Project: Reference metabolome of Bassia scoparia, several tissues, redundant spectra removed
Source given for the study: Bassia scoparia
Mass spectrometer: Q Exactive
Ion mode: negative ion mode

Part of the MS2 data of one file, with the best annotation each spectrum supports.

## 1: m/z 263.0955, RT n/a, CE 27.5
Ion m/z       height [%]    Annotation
58.9960       3
59.0138       6             C2H3O2-
87.0086       4             C3H3O3- (C8H16O2S lost)
87.0273       2
133.0692      100           C6H13OS- (C5H6O4 lost)
134.0727      3
203.0746      6             C9H15O3S- (C2H4O2 lost)
221.0849      17            C9H17O4S- (C2H2O lost)
263.0962      3             C11H19O5S- precursor
Annotation: Ion C11H19O5S-, likely [M-H]- of C11H20O5S; structure open.

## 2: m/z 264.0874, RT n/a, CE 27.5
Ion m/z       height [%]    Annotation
102.0559      2
135.0451      100           C8H7O2- (C5H7NO3 lost)
136.0484      3
264.0873      8             C13H14NO5- precursor
Annotation: Formula only (level 4): C13H15NO5, [M-H]-.

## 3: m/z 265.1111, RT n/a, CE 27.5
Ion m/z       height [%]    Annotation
58.9960       100           C2H3S-
72.9930       5             C2HO3- (C9H20O2S lost)
74.9909       41            C2H3OS- (C9H18O4 lost)
79.9573       8
87.0088       8             C3H3O3- (C8H18O2S lost)
96.9600       23            HO4S- (C11H20O lost)
135.9834      5
136.9914      25            C3H5O4S- (C8H16O lost)
177.0952      11            C8H17O2S- (C3H4O3 lost)
265.1110      43            C11H21O5S- precursor
Annotation: Composition C11H21O5S-; not identified further.

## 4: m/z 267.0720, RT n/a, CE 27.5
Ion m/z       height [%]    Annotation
59.0137       27            C2H3O2-
71.0138       24            C3H3O2- (C6H12O7 lost)
75.0087       9             C2H3O3- (C7H12O6 lost)
85.0295       22            C4H5O2- (C5H10O7 lost)
87.0087       100           C3H3O3- (C6H12O6 lost)
89.0244       12            C3H5O3- (C6H10O6 lost)
113.0245      23            C5H5O3- (C4H10O6 lost)
135.0452      13            C8H7O2- (CH8O7 lost)
149.0243      8             C8H5O3- (CH10O6 lost)
267.0721      66            C9H15O9- precursor
Annotation: Ion C9H15O9-, likely [M-H]- of C9H16O9; structure open.
Candidates for C9H16O9 [M-H]-, with the chance of each: O=C(O)C1OC(OCC(O)CO)C(O)C(O)C1O (in silico), p=0.06; O=C(O)C1OC(C(O)C(O)CO)C(O)C(O)C1O, p=0.05; O=C(O)C1OC(OC(CO)CO)C(O)C(O)C1O (in silico), p=0.04; other, p=0.85

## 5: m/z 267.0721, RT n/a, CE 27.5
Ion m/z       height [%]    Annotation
59.0137       21            C2H3O2-
71.0138       29            C3H3O2- (C6H12O7 lost)
75.0087       13            C2H3O3- (C7H12O6 lost)
85.0295       30            C4H5O2- (C5H10O7 lost)
87.0087       13            C3H3O3- (C6H12O6 lost)
89.0244       9             C3H5O3- (C6H10O6 lost)
95.0138       5             C5H3O2- (C4H12O7 lost)
99.0088       9             C4H3O3- (C5H12O6 lost)
113.0244      37            C5H5O3- (C4H10O6 lost)
267.0718      100           C9H15O9- precursor
Annotation: Ion C9H15O9-, likely [M-H]- of C9H16O9; structure open.
Candidates for C9H16O9 [M-H]-, with the chance of each: O=C(O)C1OC(OCC(O)CO)C(O)C(O)C1O (in silico), p=0.06; O=C(O)C1OC(C(O)C(O)CO)C(O)C(O)C1O, p=0.05; O=C(O)C1OC(OC(CO)CO)C(O)C(O)C1O (in silico), p=0.04; other, p=0.85

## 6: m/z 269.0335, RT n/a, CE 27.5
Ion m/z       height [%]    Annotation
96.9601       100           HO4S- (C8H12O4 lost)
99.0816       2
127.0765      7             C7H11O2- (CH2O6S lost)
189.0768      5             C8H13O5- (SO3 lost)
269.0334      37            C8H13O8S- precursor
Annotation: Ion C8H13O8S-, likely [M-H]- of C8H14O8S; structure open.

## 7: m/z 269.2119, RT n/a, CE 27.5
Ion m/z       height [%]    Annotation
71.0502       16            C4H7O- (C12H22O2 lost)
73.0292       1
83.0502       2             C5H7O- (C11H22O2 lost)
87.0089       1
197.1900      3
223.2065      5             C15H27O- (CH2O2 lost)
225.2221      26            C15H29O- (CO2 lost)
226.2263      1
251.2015      8             C16H27O2- (H2O lost)
269.2120      100           C16H29O3- precursor
Annotation: Composition C16H29O3-; not identified further.

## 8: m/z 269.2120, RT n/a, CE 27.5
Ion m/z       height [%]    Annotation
59.0137       1             C2H3O2-
97.0658       1             C6H9O- (C10H20O2 lost)
99.0816       6             C6H11O- (C10H18O2 lost)
125.0608      1             C7H9O2- (C9H20O lost)
143.0713      10            C7H11O3- (C9H18 lost)
153.1285      1             C10H17O- (C6H12O2 lost)
186.9567      1
223.2064      2             C15H27O- (CH2O2 lost)
251.2014      11            C16H27O2- (H2O lost)
269.2119      100           C16H29O3- precursor
Annotation: Composition C16H29O3-; not identified further.

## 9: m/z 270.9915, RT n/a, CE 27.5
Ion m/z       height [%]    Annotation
104.0267      5
148.0165      8
176.0113      86
177.0148      4
191.0348      100           C10H7O4- (SO3 lost)
192.0382      5
270.9915      11            C10H7O7S- precursor
Annotation: Ion C10H7O7S-, likely [M-H]- of C10H8O7S; structure open. Likely class: Coumarins and derivatives.
Candidates for C10H8O7S [M-H]-, with the chance of each: (6-methoxy-2-oxochromen-7-yl) hydrogen sulfate, COc1cc2ccc(=O)oc2cc1OS(=O)(=O)O, p=0.29; (7-methoxy-2-oxochromen-6-yl) hydrogen sulfate, COc1cc2oc(=O)ccc2cc1OS(=O)(=O)O, p=0.12; other, p=0.59

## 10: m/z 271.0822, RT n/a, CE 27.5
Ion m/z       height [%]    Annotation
109.0294      100           C6H5O2- (C6H10O5 lost)
110.0328      2
271.0823      2             C12H15O7- precursor
Annotation: Ion C12H15O7-, likely [M-H]- of C12H16O7; structure open.
Candidates for C12H16O7 [M-H]-, with the chance of each: Pyrocatechol monoglucoside, OCC1OC(Oc2ccccc2O)C(O)C(O)C1O, p=0.41; 6-(hydroxymethyl)-5-(2-hydroxyphenoxy)oxane-2,3,4-triol, OCC1OC(O)C(O)C(O)C1Oc1ccccc1O, p=0.09; 2-(hydroxymethyl)-6-(3-hydroxyphenoxy)oxane-3,4,5-triol, OCC1OC(Oc2cccc(O)c2)C(O)C(O)C1O, p=0.03; 6-(hydroxymethyl)-3-(4-hydroxyphenoxy)oxane-2,4,5-triol, OCC1OC(O)C(Oc2ccc(O)cc2)C(O)C1O, p=0.03; other, p=0.44

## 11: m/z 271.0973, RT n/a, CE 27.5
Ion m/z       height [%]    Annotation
77.0395       9
121.0297      12
123.0089      5
124.0164      5
137.0242      45            C7H5O3- (C9H10O lost)
152.0114      5
165.0191      84            C8H5O4- (C8H10 lost)
256.0739      71            C15H12O4-•
257.0766      9
271.0974      100           C16H15O4- precursor
Annotation: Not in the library, but it fragments like 3',5'-Dimethoxy-4'-hydroxyacetophenone (COc1cc(C(C)=O)cc(OC)c1O) offset by +76.0313 = +C6H4. Likely C16H16O4, observed as [M-H]-. The scaffold is a hypothesis.

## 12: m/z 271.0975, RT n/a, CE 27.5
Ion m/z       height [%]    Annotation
108.0216      2
124.0165      64            C6H4O3-•
139.0037      19
152.0114      100           C7H4O4-•
153.0145      4
238.0630      3
239.0714      3
256.0738      59            C15H12O4-•
257.0774      5
271.0974      70            C16H15O4- precursor
Annotation: [M-H]- of C16H16O4: 2',6'-dihydroxy-4'-methoxydihydrochalcone, COc1cc(O)c(C(=O)CCc2ccccc2)c(O)c1, or an isomer much like it.
Candidates for C16H16O4 [M-H]-, with the chance of each: 2',6'-dihydroxy-4'-methoxydihydrochalcone, COc1cc(O)c(C(=O)CCc2ccccc2)c(O)c1, p=0.20; Uvangoletin, COc1cc(O)cc(O)c1C(=O)CCc1ccccc1, p=0.06; other, p=0.74

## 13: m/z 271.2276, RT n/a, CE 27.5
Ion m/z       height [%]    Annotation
59.0137       1             C2H3O2-
112.9854      1
176.9879      1
211.2063      2             C14H27O- (C2H4O2 lost)
225.2216      1
253.2171      2             C16H29O2- (H2O lost)
269.2110      1
271.2274      100           C16H31O3- precursor
Annotation: Composition C16H31O3-; not identified further.

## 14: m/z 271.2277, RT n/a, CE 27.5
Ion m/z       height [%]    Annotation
225.2220      4             C15H29O- (CH2O2 lost)
253.2171      1             C16H29O2- (H2O lost)
269.2120      1
271.2275      100           C16H31O3- precursor
Annotation: Composition C16H31O3-; not identified further. Likely class: Fatty Acyls.

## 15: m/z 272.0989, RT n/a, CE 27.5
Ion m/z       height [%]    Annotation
59.0137       12            C2H3O2-
61.9884       2
74.0247       4
130.0873      100
131.0907      2
228.0727      2
230.0882      7             C6H16NO8- (C2H2O lost)
272.0989      52            C8H18NO9- precursor
Annotation: Precursor ion composition C8H18NO9-; no structure assigned.

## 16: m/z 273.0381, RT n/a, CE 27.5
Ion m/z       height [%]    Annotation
78.9590       100           O3P- (C7H14O6 lost)
87.0086       5             C3H3O3- (C4H11O6P lost)
96.9600       10
96.9695       9             H2O4P- (C7H12O5 lost)
110.9852      58            CH4O4P- (C6H10O5 lost)
154.9058      7
198.9052      8
201.0878      7
241.0116      17            C6H10O8P- (CH4O lost)
273.0377      91            C7H14O9P- precursor
Annotation: Ion C7H14O9P-, likely [M-H]- of C7H15O9P; structure open.
Candidates for C7H15O9P [M-H]-, with the chance of each: COP(=O)(O)OC1C(O)C(O)C(O)C(O)C1O, p=0.41; COP(=O)(O)OCC1OC(O)C(O)C(O)C1O, p=0.12; COP(=O)(O)OC1OC(CO)C(O)C(O)C1O, p=0.07; COC1OC(COP(=O)(O)O)C(O)C(O)C1O, p=0.04; other, p=0.36

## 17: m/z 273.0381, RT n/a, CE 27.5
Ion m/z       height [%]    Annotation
78.9590       100           O3P- (C7H14O6 lost)
87.0086       5             C3H3O3- (C4H11O6P lost)
96.9600       10
96.9695       9             H2O4P- (C7H12O5 lost)
110.9852      58            CH4O4P- (C6H10O5 lost)
154.9058      7
198.9052      8
201.0878      7
241.0116      17            C6H10O8P- (CH4O lost)
273.0377      91            C7H14O9P- precursor
Annotation: Ion C7H14O9P-, likely [M-H]- of C7H15O9P; structure open.
Candidates for C7H15O9P [M-H]-, with the chance of each: COP(=O)(O)OC1C(O)C(O)C(O)C(O)C1O, p=0.41; COP(=O)(O)OCC1OC(O)C(O)C(O)C1O, p=0.12; COP(=O)(O)OC1OC(CO)C(O)C(O)C1O, p=0.07; COC1OC(COP(=O)(O)O)C(O)C(O)C1O, p=0.04; other, p=0.36

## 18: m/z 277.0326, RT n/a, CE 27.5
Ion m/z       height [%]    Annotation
78.9590       38            O3P- (C6H14O7 lost)
96.9696       100           H2O4P- (C6H12O6 lost)
Annotation: Ion C6H14O10P-, likely [M-H]- of C6H15O10P; structure open.
Candidates, with the chance of each: O=P(O)(O)OC(O)C(O)C(O)C(O)C(O)CO as [M-H]-, p=0.29; Xylitol 5-phosphate, O=P(O)(O)OCC(O)C(O)C(O)CO as [M+HCOO]-, p=0.16; O=P(O)(O)OCC(O)C(O)C(O)C(O)C(O)O as [M-H]- (in silico), p=0.03; other, p=0.52

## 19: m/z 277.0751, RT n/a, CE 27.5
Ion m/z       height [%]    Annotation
74.9909       55            C2H3OS-
90.9859       65            C2H3O2S- (C9H14O4 lost)
127.0587      100           C7H11S- (C4H6O6 lost)
130.0662      18
145.0692      73            C7H13OS- (C4H4O5 lost)
174.0560      21
179.0018      24            C5H7O5S- (C6H10O lost)
189.0591      19            C8H13O3S- (C3H4O3 lost)
215.0742      35
277.0748      23            C11H17O6S- precursor
Annotation: Ion C11H17O6S-, likely [M-H]- of C11H18O6S; structure open.

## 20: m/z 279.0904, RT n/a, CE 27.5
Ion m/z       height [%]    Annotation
87.0087       23            C3H3O3- (C8H16O3S lost)
90.9859       100           C2H3O2S- (C9H16O4 lost)
129.0743      81            C7H13S- (C4H6O6 lost)
147.0848      80            C7H15OS- (C4H4O5 lost)
173.0640      19            C8H13O2S- (C3H6O4 lost)
179.0019      32            C5H7O5S- (C6H12O lost)
191.0744      19            C8H15O3S- (C3H4O3 lost)
217.0900      29            C10H17O3S- (CH2O3 lost)
261.0794      12
279.0906      29            C11H19O6S- precursor
Annotation: Ion C11H19O6S-, likely [M-H]- of C11H20O6S; structure open.
Candidates for C11H20O6S [M-H]-, with the chance of each: CCCCCC(O)C(SCC(O)C(=O)O)C(=O)O (in silico), p=0.12; other, p=0.88
